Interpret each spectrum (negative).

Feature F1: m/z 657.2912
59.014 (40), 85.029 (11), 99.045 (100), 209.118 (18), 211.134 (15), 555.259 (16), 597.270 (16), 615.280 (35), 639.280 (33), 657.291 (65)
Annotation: Ion formula C35H45O12-; adduct and structure open. (p = 0.99). Collision energy 27.5.
Peaks:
- 59.014 C2H3O2-
- 85.029 C4H5O2-
- 99.045 C5H7O2-
- 209.118 C12H17O3-
- 211.134 C12H19O3-
- 597.270 C33H41O10- (C2H4O2 lost)
- 657.291 precursor

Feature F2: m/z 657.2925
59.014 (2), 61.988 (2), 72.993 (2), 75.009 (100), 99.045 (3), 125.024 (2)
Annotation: Ion formula C35H45O12-; adduct and structure open. (p = 0.95). Collision energy 27.5.
Peaks:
- 75.009 C2H3O3-

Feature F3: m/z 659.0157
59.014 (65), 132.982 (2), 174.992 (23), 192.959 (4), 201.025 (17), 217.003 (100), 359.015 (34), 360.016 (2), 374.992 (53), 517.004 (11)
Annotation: Unassigned. Collision energy 27.5.

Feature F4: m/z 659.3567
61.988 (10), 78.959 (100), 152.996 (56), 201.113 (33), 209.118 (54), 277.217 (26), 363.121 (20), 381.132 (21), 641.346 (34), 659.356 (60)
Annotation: Ion formula C33H56O11P-; adduct and structure open. (p = 0.99). Collision energy 27.5.
Peaks:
- 78.959 O3P-
- 152.996 C3H6O5P-
- 201.113 C10H17O4-
- 209.118 C12H17O3-
- 277.217 C18H29O2-
- 381.132 C15H26O9P-
- 641.346 C33H54O10P- (H2O lost)
- 659.356 precursor

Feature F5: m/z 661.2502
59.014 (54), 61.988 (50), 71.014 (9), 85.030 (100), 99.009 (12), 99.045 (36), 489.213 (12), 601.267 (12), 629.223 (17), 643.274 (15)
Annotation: Ion formula C33H41O14-; adduct and structure open. (p = 0.96). Collision energy 27.5.
Peaks:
- 59.014 C2H3O2-
- 71.014 C3H3O2-
- 85.030 C4H5O2-
- 99.009 C4H3O3-
- 99.045 C5H7O2-
- 489.213 C26H33O9- (C7H8O5 lost)

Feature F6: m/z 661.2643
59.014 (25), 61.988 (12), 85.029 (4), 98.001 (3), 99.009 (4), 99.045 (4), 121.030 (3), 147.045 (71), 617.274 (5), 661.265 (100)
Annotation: Ion formula C37H41O11-; adduct and structure open. (p = 0.99). Collision energy 27.5.
Peaks:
- 59.014 C2H3O2-
- 85.029 C4H5O2-
- 99.009 C4H3O3-
- 99.045 C5H7O2-
- 121.030 C7H5O2-
- 147.045 C9H7O2-
- 661.265 precursor

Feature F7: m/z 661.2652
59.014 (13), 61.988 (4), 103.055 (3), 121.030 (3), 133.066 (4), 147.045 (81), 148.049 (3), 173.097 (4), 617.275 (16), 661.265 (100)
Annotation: Likely formula C37H42O11 ([M-H]-, ion C37H41O11-). (p = 0.96). Collision energy 27.5.
Peaks:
- 59.014 C2H3O2-
- 133.066 C9H9O-
- 147.045 C9H7O2-
- 173.097 C12H13O-
- 617.275 C36H41O9- (CO2 lost)
- 661.265 precursor

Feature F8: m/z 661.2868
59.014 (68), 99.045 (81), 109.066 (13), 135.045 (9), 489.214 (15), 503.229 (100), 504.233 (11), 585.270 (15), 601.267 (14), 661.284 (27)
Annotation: Ion formula C34H45O13-; adduct and structure open. (p = 0.95). Collision energy 27.5.
Peaks:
- 59.014 C2H3O2-
- 99.045 C5H7O2-
- 109.066 C7H9O-
- 135.045 C8H7O2-
- 489.214 C26H33O9- (C8H12O4 lost)
- 503.229 C27H35O9- (C7H10O4 lost)
- 601.267 C32H41O11- (C2H4O2 lost)
- 661.284 precursor

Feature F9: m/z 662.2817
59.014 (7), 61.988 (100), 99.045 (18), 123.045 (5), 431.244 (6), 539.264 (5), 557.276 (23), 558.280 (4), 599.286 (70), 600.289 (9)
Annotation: Ion formula C33H44NO13-; adduct and structure open. (p = 0.95). Collision energy 27.5.
Peaks:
- 59.014 C2H3O2-
- 99.045 C5H7O2-
- 123.045 C7H7O2-
- 431.244 C25H35O6-
- 557.276 C31H41O9- (C2H3NO4 lost)

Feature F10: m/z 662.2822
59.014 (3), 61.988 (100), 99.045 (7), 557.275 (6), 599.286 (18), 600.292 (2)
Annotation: Ion formula C33H44NO13-; adduct and structure open. (p = 0.95). Collision energy 27.5.
Peaks:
- 99.045 C5H7O2-

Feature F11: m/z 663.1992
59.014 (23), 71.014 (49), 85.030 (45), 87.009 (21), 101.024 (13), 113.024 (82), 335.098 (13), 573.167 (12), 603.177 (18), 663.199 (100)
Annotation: Ion formula C24H39O21-; adduct and structure open. (p = 1.00). Collision energy 27.5.
Peaks:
- 59.014 C2H3O2-
- 71.014 C3H3O2-
- 85.030 C4H5O2-
- 87.009 C3H3O3-
- 101.024 C4H5O3-
- 113.024 C5H5O3-
- 663.199 precursor

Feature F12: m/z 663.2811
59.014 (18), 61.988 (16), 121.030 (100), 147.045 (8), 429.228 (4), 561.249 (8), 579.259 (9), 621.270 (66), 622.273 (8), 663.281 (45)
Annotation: Ion formula C37H43O11-; adduct and structure open. (p = 1.00). Collision energy 27.5.
Peaks:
- 59.014 C2H3O2-
- 121.030 C7H5O2-
- 147.045 C9H7O2-
- 561.249 C33H37O8- (C4H6O3 lost)
- 621.270 C35H41O10- (C2H2O lost)
- 663.281 precursor

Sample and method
Study organism: Melia azedarach
Instrument: Q Exactive
Study: Reference metabolome of Melia azedarach, several tissues, redundant spectra removed
